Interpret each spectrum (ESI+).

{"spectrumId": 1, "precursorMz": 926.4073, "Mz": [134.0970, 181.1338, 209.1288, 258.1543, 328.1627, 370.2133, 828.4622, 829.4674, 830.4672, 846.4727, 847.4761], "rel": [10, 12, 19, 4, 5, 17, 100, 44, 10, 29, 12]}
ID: Unassigned. It comes off at 18.2 min.

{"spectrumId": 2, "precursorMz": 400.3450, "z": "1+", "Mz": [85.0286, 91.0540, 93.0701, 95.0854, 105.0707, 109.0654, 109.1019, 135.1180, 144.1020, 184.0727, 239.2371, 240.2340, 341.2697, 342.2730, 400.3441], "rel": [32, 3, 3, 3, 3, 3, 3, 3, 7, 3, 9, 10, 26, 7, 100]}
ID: Fragments are those of a acylcarnitine. Mass fits CAR 16:0, C23H45NO4, as [M+H]+. It comes off at 21.3 min.
Assigned peaks: 85.0286 C4H5O2+; 91.0540 C7H7+; 93.0701 C7H9+; 95.0854 C7H11+; 105.0707 C8H9+; 109.0654 C7H9O+; 109.1019 C8H13+; 144.1020 C7H14NO2+; 239.2371 C16H31O+; 341.2697 C20H37O4+; 400.3441 C23H46NO4+ precursor

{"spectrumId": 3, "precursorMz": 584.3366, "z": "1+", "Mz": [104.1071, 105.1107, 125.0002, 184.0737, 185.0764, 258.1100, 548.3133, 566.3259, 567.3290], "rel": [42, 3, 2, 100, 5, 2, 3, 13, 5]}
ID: C30H51NO8P+; most likely C30H50NO8P as [M+H]+. No structure assigned. Likely class: Glycerophospholipids. Confidence 0.90. It comes off at 21.9 min.
Assigned peaks: 104.1071 C5H14NO+; 184.0737 C5H15NO4P+; 566.3259 C30H49NO7P+

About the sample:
Source given for the study: freshwater phytoplankton environmental sample
Mass spectrometer: impact
Preparation in this study: Freeze-dried plankton biomass (~20 mg) ground and extracted 3x with 75% MeOH, evaporated, dissolved in DMSO (4 mg/mL). UHPLC C18 Kinetex column, water/acetonitrile with 0.1% formic acid, Bruker Impact HD ESI-QTOF MS/MS.
Extract: 75% methanol in water
Material: plankton net biomass from pond surface water
Setting: eutrophic fishpond
Method: C18 reversed-phase, ESI positive, Bruker Impact HD QTOF
Data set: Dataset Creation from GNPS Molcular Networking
Keywords: cyanobacteria, cyanopeptides, eutrophication, harmful bloom
